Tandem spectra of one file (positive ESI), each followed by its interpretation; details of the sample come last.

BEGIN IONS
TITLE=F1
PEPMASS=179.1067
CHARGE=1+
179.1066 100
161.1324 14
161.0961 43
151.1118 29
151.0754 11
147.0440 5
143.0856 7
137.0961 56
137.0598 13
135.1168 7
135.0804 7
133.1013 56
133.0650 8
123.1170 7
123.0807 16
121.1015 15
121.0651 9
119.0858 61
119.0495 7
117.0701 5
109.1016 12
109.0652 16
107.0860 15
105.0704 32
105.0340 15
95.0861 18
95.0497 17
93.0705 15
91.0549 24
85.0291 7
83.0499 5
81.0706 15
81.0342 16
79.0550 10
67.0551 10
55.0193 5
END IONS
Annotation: Composition C11H15O2+; not identified further. Observed at 8.6 min.
Assigned peaks: 179.1066 precursor; 161.0961 C11H13O+ (loss of H2O); 151.1118 C10H15O+ (loss of CO); 151.0754 C9H11O2+ (loss of C2H4); 143.0856 C11H11+ (loss of 2 H2O); 137.0961 C9H13O+ (loss of C2H2O); 137.0598 C8H9O2+ (loss of C3H6); 135.1168 C10H15+ (loss of CO2); 135.0804 C9H11O+ (loss of C2H4O); 133.0650 C9H9O+ (loss of C2H6O); 123.1170 C9H15+ (loss of C2O2); 121.0651 C8H9O+ (loss of C3H6O); 119.0858 C9H11+ (loss of C2H4O2); 119.0495 C8H7O+ (loss of C3H8O); 117.0701 C9H9+ (loss of C2H6O2); 109.1016 C8H13+ (loss of C3H2O2); 109.0652 C7H9O+ (loss of C4H6O); 107.0860 C8H11+ (loss of C3H4O2); 105.0704 C8H9+ (loss of C3H6O2); 105.0340 C7H5O+ (loss of C4H10O); 95.0861 C7H11+ (loss of C4H4O2); 95.0497 C6H7O+ (loss of C5H8O); 93.0705 C7H9+ (loss of C4H6O2); 91.0549 C7H7+ (loss of C4H8O2); 85.0291 C4H5O2+ (loss of C7H10); 83.0499 C5H7O+ (loss of C6H8O); 81.0706 C6H9+ (loss of C5H6O2); 81.0342 C5H5O+ (loss of C6H10O); 79.0550 C6H7+; 67.0551 C5H7+

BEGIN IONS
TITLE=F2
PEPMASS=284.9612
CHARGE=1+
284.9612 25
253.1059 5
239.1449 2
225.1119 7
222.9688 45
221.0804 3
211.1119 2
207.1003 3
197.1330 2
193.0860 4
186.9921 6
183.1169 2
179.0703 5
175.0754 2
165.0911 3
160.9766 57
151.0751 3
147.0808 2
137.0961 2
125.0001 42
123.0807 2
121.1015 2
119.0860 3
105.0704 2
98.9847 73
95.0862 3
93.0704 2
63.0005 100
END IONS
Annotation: Tris(2-chloroethyl) phosphate, C6H12Cl3O4P, [M+H]+, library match (level 2). SMILES ClCCOP(=O)(OCCCl)OCCCl Isomers are not excluded. Observed at 8.6 min.

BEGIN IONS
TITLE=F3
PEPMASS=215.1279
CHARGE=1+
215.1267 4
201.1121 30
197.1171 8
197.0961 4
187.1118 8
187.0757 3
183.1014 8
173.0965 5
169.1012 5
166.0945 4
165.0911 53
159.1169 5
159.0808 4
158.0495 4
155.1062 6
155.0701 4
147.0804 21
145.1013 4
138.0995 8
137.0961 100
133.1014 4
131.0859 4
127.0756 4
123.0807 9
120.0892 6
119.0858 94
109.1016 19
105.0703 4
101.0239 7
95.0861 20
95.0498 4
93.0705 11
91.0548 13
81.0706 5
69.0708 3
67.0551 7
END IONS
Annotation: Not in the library, but it fragments like 10-Methoxy-10-oxodecanoic acid (COC(=O)CCCCCCCCC(=O)O) offset by -2.0157 = -H2. So [M+H]+ of C11H18O4. The scaffold is a hypothesis. Observed at 8.6 min.
Assigned peaks: 215.1267 precursor; 201.1121 C10H17O4+ (loss of CH2); 183.1014 C10H15O3+ (loss of CH4O); 165.0911 C10H13O2+ (loss of CH6O2); 147.0804 C10H11O+ (loss of CH8O3); 137.0961 C9H13O+ (loss of C2H6O3); 131.0859 C10H11+ (loss of CH8O4); 119.0858 C9H11+ (loss of C2H8O4); 109.1016 C8H13+; 105.0703 C8H9+; 95.0861 C7H11+; 95.0498 C6H7O+; 93.0705 C7H9+; 91.0548 C7H7+; 81.0706 C6H9+; 69.0708 C5H9+; 67.0551 C5H7+

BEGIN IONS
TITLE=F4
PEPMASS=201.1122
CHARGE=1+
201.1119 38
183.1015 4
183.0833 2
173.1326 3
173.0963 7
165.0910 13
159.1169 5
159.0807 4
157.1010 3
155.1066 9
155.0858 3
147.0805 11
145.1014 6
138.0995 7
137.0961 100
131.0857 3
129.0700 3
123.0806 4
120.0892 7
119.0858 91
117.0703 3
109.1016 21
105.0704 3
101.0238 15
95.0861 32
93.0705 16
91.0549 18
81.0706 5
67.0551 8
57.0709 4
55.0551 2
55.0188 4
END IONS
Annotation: Composition C10H17O4+; not identified further. May be an in-source fragment of F3. Observed at 8.6 min.
Assigned peaks: 201.1119 precursor; 165.0910 C10H13O2+ (loss of 2 H2O); 155.1066 C9H15O2+ (loss of CH2O2); 147.0805 C10H11O+ (loss of 3 H2O); 137.0961 C9H13O+ (loss of CH2O2 + H2O); 119.0858 C9H11+ (loss of CH6O4); 109.1016 C8H13+ (loss of C2H4O4); 101.0238 C4H5O3+; 95.0861 C7H11+; 93.0705 C7H9+; 91.0549 C7H7+; 81.0706 C6H9+; 67.0551 C5H7+

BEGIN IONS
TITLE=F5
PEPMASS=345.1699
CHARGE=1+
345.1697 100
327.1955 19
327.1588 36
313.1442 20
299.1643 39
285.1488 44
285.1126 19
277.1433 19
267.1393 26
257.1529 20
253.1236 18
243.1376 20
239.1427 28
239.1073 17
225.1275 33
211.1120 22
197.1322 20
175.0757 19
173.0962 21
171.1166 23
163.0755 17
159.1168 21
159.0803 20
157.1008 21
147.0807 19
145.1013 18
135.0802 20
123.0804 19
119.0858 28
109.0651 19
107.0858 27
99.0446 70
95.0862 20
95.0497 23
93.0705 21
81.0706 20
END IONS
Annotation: Composition C20H25O5+; not identified further. Observed at 8.7 min.
Assigned peaks: 345.1697 precursor; 313.1442 C19H21O4+ (loss of CH4O); 299.1643 C19H23O3+ (loss of CH2O2); 285.1488 C18H21O3+ (loss of C2H4O2); 285.1126 C17H17O4+ (loss of C3H8O); 267.1393 C18H19O2+ (loss of C2H6O3); 253.1236 C17H17O2+ (loss of C3H8O3); 239.1073 C16H15O2+; 225.1275 C16H17O+; 211.1120 C15H15O+; 197.1322 C15H17+; 175.0757 C11H11O2+; 173.0962 C12H13O+; 171.1166 C13H15+; 163.0755 C10H11O2+; 159.1168 C12H15+; 159.0803 C11H11O+; 157.1008 C12H13+; 147.0807 C10H11O+; 145.1013 C11H13+; 135.0802 C9H11O+; 119.0858 C9H11+; 109.0651 C7H9O+; 107.0858 C8H11+; 99.0446 C5H7O2+; 95.0862 C7H11+; 95.0497 C6H7O+; 93.0705 C7H9+; 81.0706 C6H9+

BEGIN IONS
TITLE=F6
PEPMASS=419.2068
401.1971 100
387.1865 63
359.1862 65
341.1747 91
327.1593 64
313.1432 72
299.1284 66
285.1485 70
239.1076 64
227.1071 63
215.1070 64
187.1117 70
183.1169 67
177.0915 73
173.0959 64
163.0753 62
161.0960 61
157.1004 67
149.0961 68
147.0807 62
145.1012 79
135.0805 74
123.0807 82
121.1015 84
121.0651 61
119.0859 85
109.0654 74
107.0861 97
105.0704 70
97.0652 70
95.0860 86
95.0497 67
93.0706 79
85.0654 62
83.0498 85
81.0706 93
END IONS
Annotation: Unassigned. Observed at 8.7 min.

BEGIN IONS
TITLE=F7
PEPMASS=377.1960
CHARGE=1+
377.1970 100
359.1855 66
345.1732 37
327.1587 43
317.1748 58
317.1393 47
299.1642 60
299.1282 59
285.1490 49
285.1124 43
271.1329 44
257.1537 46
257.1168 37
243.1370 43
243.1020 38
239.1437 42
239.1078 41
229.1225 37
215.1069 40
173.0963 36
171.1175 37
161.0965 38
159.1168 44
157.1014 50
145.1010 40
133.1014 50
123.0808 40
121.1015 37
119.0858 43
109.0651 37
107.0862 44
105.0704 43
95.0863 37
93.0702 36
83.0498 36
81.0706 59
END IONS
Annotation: Composition C21H29O6+; not identified further. Observed at 8.7 min.
Assigned peaks: 377.1970 precursor; 359.1855 C21H27O5+ (loss of H2O); 317.1748 C19H25O4+ (loss of C2H4O2); 317.1393 C18H21O5+ (loss of C3H8O); 299.1642 C19H23O3+ (loss of C2H6O3); 299.1282 C18H19O4+ (loss of C3H10O2); 285.1490 C18H21O3+ (loss of C3H8O3); 271.1329 C17H19O3+; 257.1537 C17H21O2+; 243.1020 C15H15O3+; 239.1437 C17H19O+; 229.1225 C15H17O2+; 215.1069 C14H15O2+; 173.0963 C12H13O+; 171.1175 C13H15+; 161.0965 C11H13O+; 159.1168 C12H15+; 157.1014 C12H13+; 145.1010 C11H13+; 119.0858 C9H11+; 109.0651 C7H9O+; 107.0862 C8H11+; 105.0704 C8H9+; 95.0863 C7H11+; 93.0702 C7H9+; 83.0498 C5H7O+; 81.0706 C6H9+

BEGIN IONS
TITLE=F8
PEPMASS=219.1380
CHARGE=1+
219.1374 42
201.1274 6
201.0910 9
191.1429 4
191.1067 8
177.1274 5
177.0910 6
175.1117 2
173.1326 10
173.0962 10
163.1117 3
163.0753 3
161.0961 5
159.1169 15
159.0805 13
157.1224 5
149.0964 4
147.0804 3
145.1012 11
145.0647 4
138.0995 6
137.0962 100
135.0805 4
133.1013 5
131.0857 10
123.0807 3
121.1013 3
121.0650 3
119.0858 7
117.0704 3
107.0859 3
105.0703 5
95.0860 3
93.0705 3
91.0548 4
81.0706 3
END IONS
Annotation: Composition C14H19O2+; not identified further. Observed at 8.7 min.
Assigned peaks: 219.1374 precursor; 201.1274 C14H17O+ (loss of H2O); 191.1429 C13H19O+ (loss of CO); 191.1067 C12H15O2+ (loss of C2H4); 177.1274 C12H17O+ (loss of C2H2O); 177.0910 C11H13O2+ (loss of C3H6); 173.1326 C13H17+ (loss of CH2O2); 173.0962 C12H13O+ (loss of C2H6O); 161.0961 C11H13O+ (loss of C3H6O); 159.1169 C12H15+ (loss of C2H4O2); 159.0805 C11H11O+ (loss of C3H8O); 145.1012 C11H13+ (loss of C3H6O2); 137.0962 C9H13O+ (loss of C5H6O); 135.0805 C9H11O+ (loss of C5H8O); 131.0857 C10H11+ (loss of C4H8O2); 119.0858 C9H11+; 105.0703 C8H9+

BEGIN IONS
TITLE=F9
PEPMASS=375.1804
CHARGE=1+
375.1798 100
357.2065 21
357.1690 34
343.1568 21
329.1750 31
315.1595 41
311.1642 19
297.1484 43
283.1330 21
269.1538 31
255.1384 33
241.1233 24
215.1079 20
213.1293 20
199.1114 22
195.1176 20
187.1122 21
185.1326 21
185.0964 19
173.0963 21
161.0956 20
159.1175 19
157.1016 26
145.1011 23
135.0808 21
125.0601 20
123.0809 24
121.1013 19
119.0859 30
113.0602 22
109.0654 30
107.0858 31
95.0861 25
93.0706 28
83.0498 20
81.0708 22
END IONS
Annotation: Composition C21H27O6+; not identified further. Observed at 8.7 min.
Assigned peaks: 375.1798 precursor; 329.1750 C20H25O4+ (loss of CH2O2); 315.1595 C19H23O4+ (loss of C2H4O2); 311.1642 C20H23O3+ (loss of CH2O2 + H2O); 297.1484 C19H21O3+ (loss of C2H6O3); 283.1330 C18H19O3+ (loss of C3H8O3); 269.1538 C18H21O2+; 255.1384 C17H19O2+; 241.1233 C16H17O2+; 215.1079 C14H15O2+; 195.1176 C15H15+; 187.1122 C13H15O+; 185.1326 C14H17+; 185.0964 C13H13O+; 173.0963 C12H13O+; 159.1175 C12H15+; 157.1016 C12H13+; 145.1011 C11H13+; 135.0808 C9H11O+; 125.0601 C7H9O2+; 119.0859 C9H11+; 113.0602 C6H9O2+; 109.0654 C7H9O+; 107.0858 C8H11+; 95.0861 C7H11+; 93.0706 C7H9+; 83.0498 C5H7O+; 81.0708 C6H9+

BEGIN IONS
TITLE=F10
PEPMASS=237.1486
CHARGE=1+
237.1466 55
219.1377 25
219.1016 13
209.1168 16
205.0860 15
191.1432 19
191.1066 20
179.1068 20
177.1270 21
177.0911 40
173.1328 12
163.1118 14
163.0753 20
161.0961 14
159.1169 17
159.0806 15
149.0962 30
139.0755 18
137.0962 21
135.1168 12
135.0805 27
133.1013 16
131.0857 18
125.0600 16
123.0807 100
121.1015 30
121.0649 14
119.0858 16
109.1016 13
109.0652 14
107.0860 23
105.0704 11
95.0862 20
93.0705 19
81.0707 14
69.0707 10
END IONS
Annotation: Unknown. Observed at 8.7 min.

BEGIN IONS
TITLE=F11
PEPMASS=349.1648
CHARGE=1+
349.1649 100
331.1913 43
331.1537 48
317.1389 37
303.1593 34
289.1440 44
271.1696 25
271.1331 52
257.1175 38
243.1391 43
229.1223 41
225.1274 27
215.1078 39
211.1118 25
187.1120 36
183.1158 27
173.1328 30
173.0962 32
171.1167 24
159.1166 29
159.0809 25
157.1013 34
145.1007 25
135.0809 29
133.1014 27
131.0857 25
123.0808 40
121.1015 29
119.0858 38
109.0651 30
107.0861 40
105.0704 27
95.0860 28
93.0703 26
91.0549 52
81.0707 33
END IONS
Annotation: Composition C19H25O6+; not identified further. Observed at 8.7 min.
Assigned peaks: 349.1649 precursor; 317.1389 C18H21O5+ (loss of CH4O); 303.1593 C18H23O4+ (loss of CH2O2); 289.1440 C17H21O4+ (loss of C2H4O2); 271.1696 C18H23O2+ (loss of CH2O4); 271.1331 C17H19O3+ (loss of C2H6O3); 257.1175 C16H17O3+ (loss of C3H8O3); 243.1391 C16H19O2+; 229.1223 C15H17O2+; 225.1274 C16H17O+; 215.1078 C14H15O2+; 211.1118 C15H15O+; 187.1120 C13H15O+; 173.1328 C13H17+; 173.0962 C12H13O+; 171.1167 C13H15+; 159.1166 C12H15+; 159.0809 C11H11O+; 157.1013 C12H13+; 145.1007 C11H13+; 135.0809 C9H11O+; 131.0857 C10H11+; 119.0858 C9H11+; 109.0651 C7H9O+; 107.0861 C8H11+; 105.0704 C8H9+; 95.0860 C7H11+; 93.0703 C7H9+; 91.0549 C7H7+; 81.0707 C6H9+

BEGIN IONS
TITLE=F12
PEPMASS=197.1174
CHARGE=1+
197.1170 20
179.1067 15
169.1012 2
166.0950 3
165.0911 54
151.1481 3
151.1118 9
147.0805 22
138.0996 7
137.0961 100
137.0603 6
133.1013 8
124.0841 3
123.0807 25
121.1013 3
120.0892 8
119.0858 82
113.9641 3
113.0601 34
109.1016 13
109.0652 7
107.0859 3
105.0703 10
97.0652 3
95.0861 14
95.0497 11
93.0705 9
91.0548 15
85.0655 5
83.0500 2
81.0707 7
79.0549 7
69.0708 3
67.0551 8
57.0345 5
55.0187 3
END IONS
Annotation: Composition C11H17O3+; not identified further. Observed at 8.8 min.
Assigned peaks: 197.1170 precursor; 179.1067 C11H15O2+ (loss of H2O); 165.0911 C10H13O2+ (loss of CH4O); 151.1118 C10H15O+ (loss of CH2O2); 147.0805 C10H11O+ (loss of CH6O2); 137.0961 C9H13O+ (loss of C2H4O2); 137.0603 C8H9O2+ (loss of C3H8O); 119.0858 C9H11+ (loss of C2H6O3); 113.0601 C6H9O2+ (loss of C5H8O); 109.1016 C8H13+ (loss of C3H4O3); 109.0652 C7H9O+ (loss of C4H8O2); 105.0703 C8H9+ (loss of C3H8O3); 95.0861 C7H11+; 95.0497 C6H7O+; 93.0705 C7H9+; 91.0548 C7H7+; 85.0655 C5H9O+; 81.0707 C6H9+; 79.0549 C6H7+; 67.0551 C5H7+; 57.0345 C3H5O+

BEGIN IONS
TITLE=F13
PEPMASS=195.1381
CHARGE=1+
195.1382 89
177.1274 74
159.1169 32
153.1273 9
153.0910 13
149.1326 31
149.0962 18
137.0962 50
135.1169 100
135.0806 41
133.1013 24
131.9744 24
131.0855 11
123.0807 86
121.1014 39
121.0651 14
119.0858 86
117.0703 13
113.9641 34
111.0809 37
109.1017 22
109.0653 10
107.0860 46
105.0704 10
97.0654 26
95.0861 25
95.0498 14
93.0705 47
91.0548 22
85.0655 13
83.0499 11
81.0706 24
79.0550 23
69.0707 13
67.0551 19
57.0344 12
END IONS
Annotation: Composition C12H19O2+; not identified further. Observed at 8.8 min.
Assigned peaks: 195.1382 precursor; 177.1274 C12H17O+ (loss of H2O); 159.1169 C12H15+ (loss of 2 H2O); 153.1273 C10H17O+ (loss of C2H2O); 153.0910 C9H13O2+ (loss of C3H6); 149.1326 C11H17+ (loss of CH2O2); 149.0962 C10H13O+ (loss of C2H6O); 137.0962 C9H13O+ (loss of C3H6O); 135.1169 C10H15+ (loss of C2H4O2); 135.0806 C9H11O+ (loss of C3H8O); 131.0855 C10H11+ (loss of C2H8O2); 121.0651 C8H9O+ (loss of C4H10O); 119.0858 C9H11+ (loss of C3H8O2); 117.0703 C9H9+ (loss of C3H10O2); 111.0809 C7H11O+ (loss of C5H8O); 109.1017 C8H13+ (loss of C4H6O2); 109.0653 C7H9O+ (loss of C5H10O); 107.0860 C8H11+ (loss of C4H8O2); 105.0704 C8H9+ (loss of C4H10O2); 97.0654 C6H9O+ (loss of C6H10O); 95.0861 C7H11+; 95.0498 C6H7O+; 93.0705 C7H9+; 91.0548 C7H7+; 85.0655 C5H9O+; 83.0499 C5H7O+; 81.0706 C6H9+; 79.0550 C6H7+; 69.0707 C5H9+; 67.0551 C5H7+; 57.0344 C3H5O+

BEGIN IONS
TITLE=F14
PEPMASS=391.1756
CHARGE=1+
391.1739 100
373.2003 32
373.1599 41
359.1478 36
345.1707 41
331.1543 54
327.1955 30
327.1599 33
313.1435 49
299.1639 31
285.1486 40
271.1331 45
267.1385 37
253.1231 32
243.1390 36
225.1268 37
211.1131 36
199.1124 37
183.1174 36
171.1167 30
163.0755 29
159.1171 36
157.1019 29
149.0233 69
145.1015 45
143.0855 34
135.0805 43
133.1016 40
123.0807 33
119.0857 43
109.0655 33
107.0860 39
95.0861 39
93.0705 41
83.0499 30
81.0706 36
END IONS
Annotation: Not annotated. Observed at 8.8 min.

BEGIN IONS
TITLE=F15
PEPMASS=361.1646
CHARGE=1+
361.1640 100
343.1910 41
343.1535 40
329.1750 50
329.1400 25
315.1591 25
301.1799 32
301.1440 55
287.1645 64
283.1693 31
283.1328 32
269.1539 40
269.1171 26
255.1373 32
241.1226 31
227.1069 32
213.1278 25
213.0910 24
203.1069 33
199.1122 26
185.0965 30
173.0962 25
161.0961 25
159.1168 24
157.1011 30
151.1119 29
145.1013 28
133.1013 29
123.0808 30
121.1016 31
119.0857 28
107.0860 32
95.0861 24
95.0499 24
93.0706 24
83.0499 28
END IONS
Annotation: Composition C20H25O6+; not identified further. Observed at 8.8 min.
Assigned peaks: 361.1640 precursor; 329.1400 C19H21O5+ (loss of CH4O); 315.1591 C19H23O4+ (loss of CH2O2); 301.1440 C18H21O4+ (loss of C2H4O2); 287.1645 C18H23O3+ (loss of C2H2O3); 283.1693 C19H23O2+ (loss of CH2O4); 283.1328 C18H19O3+ (loss of C2H6O3); 269.1539 C18H21O2+ (loss of C2H4O4); 269.1171 C17H17O3+ (loss of C3H8O3); 241.1226 C16H17O2+; 227.1069 C15H15O2+; 213.1278 C15H17O+; 213.0910 C14H13O2+; 203.1069 C13H15O2+; 199.1122 C14H15O+; 185.0965 C13H13O+; 173.0962 C12H13O+; 161.0961 C11H13O+; 159.1168 C12H15+; 157.1011 C12H13+; 151.1119 C10H15O+; 145.1013 C11H13+; 119.0857 C9H11+; 107.0860 C8H11+; 95.0861 C7H11+; 95.0499 C6H7O+; 93.0706 C7H9+; 83.0499 C5H7O+

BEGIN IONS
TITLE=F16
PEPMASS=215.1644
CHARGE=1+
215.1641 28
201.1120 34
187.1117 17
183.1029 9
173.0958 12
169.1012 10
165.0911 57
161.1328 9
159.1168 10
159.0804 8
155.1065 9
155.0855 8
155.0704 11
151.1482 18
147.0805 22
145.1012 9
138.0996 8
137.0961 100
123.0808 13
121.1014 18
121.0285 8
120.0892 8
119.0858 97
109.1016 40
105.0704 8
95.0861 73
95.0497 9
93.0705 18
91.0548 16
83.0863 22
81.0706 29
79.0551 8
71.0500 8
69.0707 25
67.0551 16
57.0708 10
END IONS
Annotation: C12H23O3+; most likely C12H22O3 as [M+H]+. No structure assigned. Observed at 8.8 min.
Assigned peaks: 215.1641 precursor; 161.1328 C12H17+ (loss of 3 H2O); 155.1065 C9H15O2+ (loss of C3H8O); 151.1482 C11H19+ (loss of CH2O2 + H2O); 145.1012 C11H13+ (loss of CH10O3); 137.0961 C9H13O+ (loss of C3H10O2); 119.0858 C9H11+ (loss of C3H12O3); 109.1016 C8H13+; 105.0704 C8H9+; 95.0861 C7H11+; 95.0497 C6H7O+; 93.0705 C7H9+; 91.0548 C7H7+; 83.0863 C6H11+; 81.0706 C6H9+; 79.0551 C6H7+; 71.0500 C4H7O+; 69.0707 C5H9+; 67.0551 C5H7+; 57.0708 C4H9+

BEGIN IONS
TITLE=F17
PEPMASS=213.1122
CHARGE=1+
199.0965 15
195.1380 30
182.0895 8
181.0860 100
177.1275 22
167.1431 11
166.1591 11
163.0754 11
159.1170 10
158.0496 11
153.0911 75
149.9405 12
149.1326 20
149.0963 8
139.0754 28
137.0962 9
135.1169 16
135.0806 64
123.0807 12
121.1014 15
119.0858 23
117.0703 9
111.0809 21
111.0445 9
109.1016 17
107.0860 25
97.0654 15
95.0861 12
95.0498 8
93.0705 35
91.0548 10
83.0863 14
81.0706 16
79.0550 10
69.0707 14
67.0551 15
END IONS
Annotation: Composition C11H17O4+; not identified further. Observed at 8.9 min.
Assigned peaks: 199.0965 C10H15O4+ (loss of CH2); 181.0860 C10H13O3+ (loss of CH4O); 163.0754 C10H11O2+ (loss of CH6O2); 153.0911 C9H13O2+ (loss of C2H4O2); 149.0963 C10H13O+ (loss of CH2O2 + H2O); 139.0754 C8H11O2+ (loss of C3H6O2); 137.0962 C9H13O+ (loss of C2H4O3); 135.1169 C10H15+ (loss of CH2O4); 135.0806 C9H11O+ (loss of C2H6O3); 119.0858 C9H11+ (loss of C2H6O4); 117.0703 C9H9+ (loss of C2H8O4); 111.0809 C7H11O+; 111.0445 C6H7O2+; 109.1016 C8H13+; 107.0860 C8H11+; 97.0654 C6H9O+; 95.0861 C7H11+; 95.0498 C6H7O+; 93.0705 C7H9+; 91.0548 C7H7+; 83.0863 C6H11+; 81.0706 C6H9+; 79.0550 C6H7+; 69.0707 C5H9+; 67.0551 C5H7+

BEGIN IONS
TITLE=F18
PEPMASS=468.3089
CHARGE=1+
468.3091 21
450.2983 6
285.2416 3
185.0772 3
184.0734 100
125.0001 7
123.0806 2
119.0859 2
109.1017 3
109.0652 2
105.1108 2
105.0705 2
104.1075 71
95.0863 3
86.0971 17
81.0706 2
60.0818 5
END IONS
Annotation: lysophosphatidylcholine; LPC 14:0; C22H46NO7P; [M+H]+. Observed at 8.9 min.
Assigned peaks: 468.3091 precursor; 450.2983 C22H45NO6P+ (loss of H2O); 184.0734 C5H15NO4P+; 125.0001 C2H6O4P+; 104.1075 C5H14NO+; 86.0971 C5H12N+; 60.0818 C3H10N+

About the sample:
Listed for the study as a whole: Synechococcus, environmental samples
Mass spectrometer: Q Exactive
Material: marine DOM
Method: Neg mode, MS1
Project: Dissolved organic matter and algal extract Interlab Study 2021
